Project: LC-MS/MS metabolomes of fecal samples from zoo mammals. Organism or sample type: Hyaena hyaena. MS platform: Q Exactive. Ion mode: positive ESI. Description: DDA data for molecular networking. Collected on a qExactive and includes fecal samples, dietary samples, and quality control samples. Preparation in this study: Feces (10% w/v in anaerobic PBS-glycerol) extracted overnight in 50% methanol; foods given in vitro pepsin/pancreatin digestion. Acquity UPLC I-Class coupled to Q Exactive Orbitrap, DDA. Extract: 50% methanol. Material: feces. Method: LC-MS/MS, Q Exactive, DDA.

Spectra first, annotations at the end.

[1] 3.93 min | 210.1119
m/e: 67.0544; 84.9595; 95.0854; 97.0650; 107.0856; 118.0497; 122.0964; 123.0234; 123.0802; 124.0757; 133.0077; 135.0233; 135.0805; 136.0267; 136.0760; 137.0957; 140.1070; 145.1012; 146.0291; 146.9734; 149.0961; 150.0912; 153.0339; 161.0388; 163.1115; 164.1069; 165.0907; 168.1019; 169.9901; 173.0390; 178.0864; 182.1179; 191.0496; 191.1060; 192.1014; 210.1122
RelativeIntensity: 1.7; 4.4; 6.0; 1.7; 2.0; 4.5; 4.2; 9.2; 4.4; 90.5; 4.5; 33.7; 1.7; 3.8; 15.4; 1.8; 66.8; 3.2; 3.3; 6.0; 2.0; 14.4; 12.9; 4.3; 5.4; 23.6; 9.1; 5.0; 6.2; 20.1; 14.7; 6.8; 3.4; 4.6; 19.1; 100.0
annotation: -; -; C7H11+; -; -; C4H8NO3+; C8H12N+; -; C8H11O+; C7H10NO+; -; -; -; -; C8H10NO+; -; C8H14NO+; -; -; -; -; C9H12NO+; -; -; -; C10H14NO+; C10H13O2+; C9H14NO2+; -; -; C10H12NO2+; C10H16NO2+; -; -; C11H14NO2+; C11H16NO3+ (precursor)
[2] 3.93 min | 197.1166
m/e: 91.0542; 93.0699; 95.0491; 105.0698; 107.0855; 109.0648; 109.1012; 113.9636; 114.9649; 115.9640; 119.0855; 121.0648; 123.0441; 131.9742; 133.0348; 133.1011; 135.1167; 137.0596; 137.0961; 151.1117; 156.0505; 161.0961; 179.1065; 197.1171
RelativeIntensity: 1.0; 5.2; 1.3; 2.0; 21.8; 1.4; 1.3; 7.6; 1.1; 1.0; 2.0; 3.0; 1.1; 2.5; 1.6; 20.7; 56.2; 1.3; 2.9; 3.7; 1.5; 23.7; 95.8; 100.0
annotation: C7H7+; C7H9+; C6H7O+; C8H9+; C8H11+; C7H9O+; C8H13+; -; -; -; C9H11+; C8H9O+; C7H7O2+; -; -; C10H13+; C10H15+; C8H9O2+; C9H13O+; C10H15O+; -; C11H13O+; C11H15O2+; C11H17O3+ (precursor)
[3] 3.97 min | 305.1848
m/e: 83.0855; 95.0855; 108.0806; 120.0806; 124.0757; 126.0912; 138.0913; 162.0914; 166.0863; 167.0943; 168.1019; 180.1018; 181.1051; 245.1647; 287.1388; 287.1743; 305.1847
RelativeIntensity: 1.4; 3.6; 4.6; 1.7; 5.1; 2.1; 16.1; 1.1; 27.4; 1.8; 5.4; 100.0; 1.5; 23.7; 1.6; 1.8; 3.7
annotation: -; -; C7H10N+; -; C7H10NO+; -; C8H12NO+; -; C9H12NO2+; -; C9H14NO2+; C10H14NO2+; -; C15H21N2O+; -; -; C17H25N2O3+ (precursor)
[4] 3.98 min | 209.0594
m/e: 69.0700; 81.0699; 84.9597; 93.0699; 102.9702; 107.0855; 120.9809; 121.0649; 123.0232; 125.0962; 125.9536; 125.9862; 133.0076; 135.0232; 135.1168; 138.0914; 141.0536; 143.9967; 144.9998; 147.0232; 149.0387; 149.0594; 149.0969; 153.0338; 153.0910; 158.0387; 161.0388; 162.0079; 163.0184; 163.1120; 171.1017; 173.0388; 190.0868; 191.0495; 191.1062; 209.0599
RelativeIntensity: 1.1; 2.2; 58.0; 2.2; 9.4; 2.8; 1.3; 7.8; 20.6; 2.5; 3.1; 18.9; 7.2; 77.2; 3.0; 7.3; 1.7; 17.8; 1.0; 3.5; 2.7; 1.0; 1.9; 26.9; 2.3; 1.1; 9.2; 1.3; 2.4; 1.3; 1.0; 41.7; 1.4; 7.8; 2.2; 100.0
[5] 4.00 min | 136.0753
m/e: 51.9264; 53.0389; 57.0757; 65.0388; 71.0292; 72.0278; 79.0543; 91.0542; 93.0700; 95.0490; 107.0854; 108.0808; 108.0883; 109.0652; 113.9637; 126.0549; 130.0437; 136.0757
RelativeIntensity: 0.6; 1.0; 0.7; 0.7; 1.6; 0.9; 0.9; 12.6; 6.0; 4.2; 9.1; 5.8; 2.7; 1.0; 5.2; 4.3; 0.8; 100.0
annotation: -; C4H5+; -; C5H5+; -; -; C6H7+; C7H7+; C7H9+; C6H7O+; -; C7H10N+; -; C7H9O+; -; -; -; C8H10NO+ (precursor)
[6] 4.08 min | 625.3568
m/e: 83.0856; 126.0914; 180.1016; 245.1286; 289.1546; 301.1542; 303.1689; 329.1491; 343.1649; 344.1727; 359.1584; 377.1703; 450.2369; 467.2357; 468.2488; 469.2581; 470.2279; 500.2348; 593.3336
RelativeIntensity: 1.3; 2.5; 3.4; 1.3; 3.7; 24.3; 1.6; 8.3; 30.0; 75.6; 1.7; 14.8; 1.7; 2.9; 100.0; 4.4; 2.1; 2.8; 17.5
annotation: -; -; -; -; -; C17H21N2O3+; -; C18H21N2O4+; C19H23N2O4+; C19H24N2O4+•; -; C19H25N2O6+; -; -; C26H34N3O5+; C28H37O6+; -; -; C33H45N4O6+
[7] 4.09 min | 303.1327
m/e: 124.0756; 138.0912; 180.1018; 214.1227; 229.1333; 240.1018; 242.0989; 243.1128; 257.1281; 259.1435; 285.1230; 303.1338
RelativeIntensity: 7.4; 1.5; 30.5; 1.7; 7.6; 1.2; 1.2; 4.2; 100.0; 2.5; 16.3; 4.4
annotation: C7H10NO+; -; C10H14NO2+; -; C14H17N2O+; -; -; C14H15N2O2+; C15H17N2O2+; -; C16H17N2O3+; C16H19N2O4+ (precursor)
[8] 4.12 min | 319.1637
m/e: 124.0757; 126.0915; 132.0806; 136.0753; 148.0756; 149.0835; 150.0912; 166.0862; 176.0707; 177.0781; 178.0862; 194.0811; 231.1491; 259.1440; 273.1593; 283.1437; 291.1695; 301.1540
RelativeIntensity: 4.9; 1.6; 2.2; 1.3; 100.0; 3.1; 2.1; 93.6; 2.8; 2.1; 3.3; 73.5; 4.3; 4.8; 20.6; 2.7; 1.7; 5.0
annotation: C7H10NO+; -; -; -; C9H10NO+; -; -; C9H12NO2+; -; -; -; C10H12NO3+; C14H19N2O+; C15H19N2O2+; C16H21N2O2+; -; -; C17H21N2O3+
[9] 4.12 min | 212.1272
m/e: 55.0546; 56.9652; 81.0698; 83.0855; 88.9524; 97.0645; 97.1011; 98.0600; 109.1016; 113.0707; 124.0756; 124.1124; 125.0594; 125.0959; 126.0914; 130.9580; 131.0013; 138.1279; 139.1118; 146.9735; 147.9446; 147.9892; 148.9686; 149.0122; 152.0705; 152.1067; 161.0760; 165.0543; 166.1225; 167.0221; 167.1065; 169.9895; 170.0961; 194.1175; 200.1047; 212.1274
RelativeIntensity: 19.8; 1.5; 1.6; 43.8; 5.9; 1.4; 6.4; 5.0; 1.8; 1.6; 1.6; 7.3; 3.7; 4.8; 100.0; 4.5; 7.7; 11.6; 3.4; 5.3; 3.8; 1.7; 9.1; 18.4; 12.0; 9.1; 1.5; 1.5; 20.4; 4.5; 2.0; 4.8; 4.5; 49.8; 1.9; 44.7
annotation: C4H7+; -; -; C6H11+; -; -; C7H13+; C5H8NO+; -; -; -; C8H14N+; -; C8H13O+; C7H12NO+; -; -; C9H16N+; -; -; -; -; -; -; C8H10NO2+; C9H14NO+; -; -; C10H16NO+; -; -; -; -; C11H16NO2+; -; C11H18NO3+ (precursor)
[10] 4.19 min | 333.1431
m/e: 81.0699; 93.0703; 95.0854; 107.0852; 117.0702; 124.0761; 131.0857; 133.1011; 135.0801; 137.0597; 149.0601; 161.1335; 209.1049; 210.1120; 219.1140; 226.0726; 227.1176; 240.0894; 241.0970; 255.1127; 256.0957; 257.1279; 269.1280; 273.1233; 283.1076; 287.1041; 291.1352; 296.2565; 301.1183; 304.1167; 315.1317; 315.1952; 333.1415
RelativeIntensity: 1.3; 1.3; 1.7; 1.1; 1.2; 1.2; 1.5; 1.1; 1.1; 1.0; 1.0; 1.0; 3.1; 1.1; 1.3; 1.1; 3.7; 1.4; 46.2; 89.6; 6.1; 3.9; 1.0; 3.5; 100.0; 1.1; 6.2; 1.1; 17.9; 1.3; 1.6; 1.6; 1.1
annotation: -; -; -; -; -; -; -; -; -; -; -; -; -; -; -; -; -; -; C14H13N2O2+; C15H15N2O2+; -; -; -; -; C16H15N2O3+; -; -; -; C16H17N2O4+; -; -; -; C17H21N2O5+ (precursor)
[11] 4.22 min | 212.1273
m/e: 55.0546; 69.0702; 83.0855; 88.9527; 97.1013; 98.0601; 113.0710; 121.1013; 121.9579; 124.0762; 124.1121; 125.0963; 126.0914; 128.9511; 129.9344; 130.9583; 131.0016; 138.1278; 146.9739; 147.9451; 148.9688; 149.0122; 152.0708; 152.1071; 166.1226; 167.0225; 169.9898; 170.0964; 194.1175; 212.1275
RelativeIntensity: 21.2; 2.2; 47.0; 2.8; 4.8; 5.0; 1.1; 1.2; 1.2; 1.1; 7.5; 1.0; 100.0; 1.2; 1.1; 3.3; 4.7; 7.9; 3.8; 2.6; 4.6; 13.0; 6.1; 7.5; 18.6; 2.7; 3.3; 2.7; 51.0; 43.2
annotation: C4H7+; -; C6H11+; -; C7H13+; C5H8NO+; -; -; -; -; C8H14N+; -; C7H12NO+; -; -; -; -; C9H16N+; -; -; -; -; C8H10NO2+; C9H14NO+; C10H16NO+; -; -; -; C11H16NO2+; C11H18NO3+ (precursor)
[12] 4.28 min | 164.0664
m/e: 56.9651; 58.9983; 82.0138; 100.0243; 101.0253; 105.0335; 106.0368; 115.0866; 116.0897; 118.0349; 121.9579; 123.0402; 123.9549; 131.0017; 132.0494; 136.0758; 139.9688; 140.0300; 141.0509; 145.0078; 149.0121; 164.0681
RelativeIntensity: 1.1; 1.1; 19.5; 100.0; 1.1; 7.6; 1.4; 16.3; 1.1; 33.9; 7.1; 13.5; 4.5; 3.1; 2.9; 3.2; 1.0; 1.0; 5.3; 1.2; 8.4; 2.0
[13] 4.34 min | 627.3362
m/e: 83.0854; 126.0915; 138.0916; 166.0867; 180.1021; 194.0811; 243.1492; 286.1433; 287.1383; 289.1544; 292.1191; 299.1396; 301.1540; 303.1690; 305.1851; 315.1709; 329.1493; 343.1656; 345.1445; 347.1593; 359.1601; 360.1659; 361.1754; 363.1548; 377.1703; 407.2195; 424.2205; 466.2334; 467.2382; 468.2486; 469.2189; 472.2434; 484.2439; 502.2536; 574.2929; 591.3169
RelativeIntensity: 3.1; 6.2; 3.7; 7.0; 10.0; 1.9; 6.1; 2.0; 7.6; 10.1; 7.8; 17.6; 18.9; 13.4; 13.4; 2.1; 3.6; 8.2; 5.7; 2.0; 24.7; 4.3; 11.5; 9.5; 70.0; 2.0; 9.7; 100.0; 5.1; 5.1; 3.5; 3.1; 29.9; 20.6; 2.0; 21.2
annotation: -; C7H12NO+; -; C9H12NO2+; C10H14NO2+; -; C15H19N2O+; -; C16H19N2O3+; C16H21N2O3+; -; C17H19N2O3+; C17H21N2O3+; -; C17H25N2O3+; -; -; C19H23N2O4+; C18H21N2O5+; -; C19H23N2O5+; -; C19H25N2O5+; C18H23N2O6+; C19H25N2O6+; -; -; C26H32N3O5+; -; C26H34N3O5+; -; -; C26H34N3O6+; C26H36N3O7+; -; C33H43N4O6+
[14] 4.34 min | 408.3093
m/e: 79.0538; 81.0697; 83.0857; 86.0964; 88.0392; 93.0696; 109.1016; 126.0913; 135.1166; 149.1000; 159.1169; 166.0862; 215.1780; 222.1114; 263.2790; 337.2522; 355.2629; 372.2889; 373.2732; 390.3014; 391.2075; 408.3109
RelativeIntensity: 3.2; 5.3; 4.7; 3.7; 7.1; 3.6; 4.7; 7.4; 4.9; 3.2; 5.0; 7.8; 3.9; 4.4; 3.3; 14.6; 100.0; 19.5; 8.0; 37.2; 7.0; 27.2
annotation: -; C6H9+; C6H11+; -; C3H6NO2+; -; C8H13+; C7H12NO+; C10H15+; -; C12H15+; C9H12NO2+; -; -; -; C24H33O+; C24H35O2+; C24H38NO2+; C24H37O3+; C24H40NO3+; -; C24H42NO4+ (precursor)
[15] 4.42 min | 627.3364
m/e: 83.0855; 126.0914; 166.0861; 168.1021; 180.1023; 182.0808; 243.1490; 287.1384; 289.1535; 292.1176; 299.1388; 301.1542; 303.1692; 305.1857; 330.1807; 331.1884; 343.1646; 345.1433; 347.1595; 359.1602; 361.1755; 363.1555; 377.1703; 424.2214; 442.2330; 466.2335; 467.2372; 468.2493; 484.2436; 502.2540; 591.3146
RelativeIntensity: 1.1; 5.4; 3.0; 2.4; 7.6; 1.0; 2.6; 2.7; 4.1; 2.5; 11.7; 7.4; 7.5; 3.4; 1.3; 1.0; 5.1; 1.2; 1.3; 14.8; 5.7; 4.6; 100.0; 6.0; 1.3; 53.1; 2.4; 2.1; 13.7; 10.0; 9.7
annotation: -; C7H12NO+; -; -; C10H14NO2+; -; -; -; C16H21N2O3+; -; C17H19N2O3+; C17H21N2O3+; C17H23N2O3+; -; -; -; C19H23N2O4+; -; -; C19H23N2O5+; C19H25N2O5+; C18H23N2O6+; C19H25N2O6+; C24H30N3O4+; -; C26H32N3O5+; -; -; C26H34N3O6+; C26H36N3O7+; -
[16] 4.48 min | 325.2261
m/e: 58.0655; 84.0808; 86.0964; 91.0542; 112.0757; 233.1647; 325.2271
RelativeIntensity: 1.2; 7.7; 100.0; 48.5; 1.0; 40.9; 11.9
annotation: C3H8N+; C5H10N+; C5H12N+; C7H7+ benzyl/tropylium; C6H10NO+; C14H21N2O+; C21H29N2O+ (precursor)
[17] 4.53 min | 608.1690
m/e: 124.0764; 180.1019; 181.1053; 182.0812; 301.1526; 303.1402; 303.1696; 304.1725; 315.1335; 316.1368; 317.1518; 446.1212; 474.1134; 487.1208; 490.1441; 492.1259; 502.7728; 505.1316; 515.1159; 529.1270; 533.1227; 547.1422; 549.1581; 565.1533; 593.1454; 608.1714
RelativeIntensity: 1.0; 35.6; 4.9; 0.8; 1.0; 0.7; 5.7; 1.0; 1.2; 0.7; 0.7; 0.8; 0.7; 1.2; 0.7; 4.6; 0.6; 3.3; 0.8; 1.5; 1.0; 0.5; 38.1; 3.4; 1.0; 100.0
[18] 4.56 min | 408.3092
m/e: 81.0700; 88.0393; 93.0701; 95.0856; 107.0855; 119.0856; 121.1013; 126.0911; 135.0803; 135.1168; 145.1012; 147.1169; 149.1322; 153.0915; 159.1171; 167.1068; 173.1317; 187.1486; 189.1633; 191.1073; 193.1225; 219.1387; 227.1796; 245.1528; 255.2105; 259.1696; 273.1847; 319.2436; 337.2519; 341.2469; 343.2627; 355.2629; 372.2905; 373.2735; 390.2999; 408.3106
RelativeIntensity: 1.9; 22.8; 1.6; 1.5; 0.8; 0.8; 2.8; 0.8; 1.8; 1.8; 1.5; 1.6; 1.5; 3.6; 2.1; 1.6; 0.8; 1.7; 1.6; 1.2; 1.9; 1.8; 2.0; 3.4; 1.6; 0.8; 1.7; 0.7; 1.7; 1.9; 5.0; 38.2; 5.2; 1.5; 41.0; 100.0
annotation: C6H9+; C3H6NO2+; -; -; -; -; C9H13+; -; C9H11O+; C10H15+; -; -; -; C9H13O2+; C12H15+; -; -; C14H19+; -; -; C12H17O2+; C14H19O2+; -; -; -; -; -; -; C24H33O+; C23H33O2+; C23H35O2+; C24H35O2+; C24H38NO2+; -; C24H40NO3+; C24H42NO4+ (precursor)

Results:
1 (210.1119): Composition C11H16NO3+; not identified further. Confidence 0.98.
2 (197.1166): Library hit: Loliolide; C11H16O3; [M+H]+; C1C(O)CC2(C)OC(=O)C=C2C1(C)C. Compound class: Benzofurans.
3 (305.1848): Composition C17H25N2O3+; not identified further.
4 (209.0594): Composition C14H9O2+; not identified further. May be an in-source fragment. Confidence 0.91.
5 (136.0753): Composition C8H10NO+; not identified further. Confidence 1.00.
6 (625.3568): C34H49N4O7+; most likely C34H48N4O7 as [M+H]+. No structure assigned. Class: Tetrapyrroles and derivatives.
7 (303.1327): C16H19N2O4+; most likely C16H18N2O4 as [M+H]+. No structure assigned.
Candidates for C16H18N2O4 [M+H]+, with the chance of each: C=CC1=C(C)C(=CC2=C(C)C(CCC(=O)O)C(=O)N2)NC1=O: 17%; other: 83%
8 (319.1637): C17H23N2O4+; most likely C17H22N2O4 as [M+H]+. No structure assigned.
9 (212.1272): Composition C11H18NO3+; not identified further.
10 (333.1431): C17H21N2O5+; most likely C17H20N2O5 as [M+H]+. No structure assigned. Confidence 0.95.
11 (212.1273): Composition C11H18NO3+; not identified further. Confidence 0.99.
12 (164.0664): No annotation.
13 (627.3362): C33H47N4O8+; most likely C33H46N4O8 as [M+H]+. No structure assigned.
14 (408.3093): Composition C24H42NO4+; not identified further. Confidence 0.99.
Candidates, with the chance of each: 12alpha-hydroxy-3-oxo-5beta-cholan-24-oate, CC(CCC(=O)O)C1CCC2C3CCC4CC(=O)CCC4(C)C3CC(O)C12C as [M+NH4]+: 11%; CC(CCC(=O)O)C1CCC2C3C(O)CC4CC(N)CCC4(C)C3CC(O)C12C as [M+H]+: 8%; 7alpha-hydroxy-3-oxo-5beta-cholan-24-oate, CC(CCC(=O)O)C1CCC2C3C(O)CC4CC(=O)CCC4(C)C3CCC12C as [M+NH4]+: 7%; CC(CCC(=O)O)C1CCC2C3CCC4CC(N)(O)CCC4(C)C3CC(O)C12C as [M+H]+: 6%; other: 68%
15 (627.3364): C33H47N4O8+; most likely C33H46N4O8 as [M+H]+. No structure assigned. Class: Tetrapyrroles and derivatives. Confidence 0.92.
16 (325.2261): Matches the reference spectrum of Denatonium. Formula C21H29N2O, ion [M]+, structure CC[N+](CC)(CC(=O)Nc1c(C)cccc1C)Cc1ccccc1. (Carboxylic acids and derivatives)
17 (608.1690): Unassigned.
18 (408.3092): C24H42NO4+; most likely C24H41NO4 as [M+H]+. No structure assigned.
Candidates for C24H41NO4 [M+H]+, with the chance of each: CC(CCC(=O)O)C1CCC2C3CC(N)C4(O)CC(O)CCC4(C)C3CCC12C: 19%; CC(CCC(=O)O)C1CCC2C3C(N)C(O)C4CC(O)CCC4(C)C3CCC12C (in silico): 7%; CC(CCC(=O)O)C1CCC2C3C(O)CC4CC(O)CCC4(C)C3(N)CCC12C: 4%; other: 70%
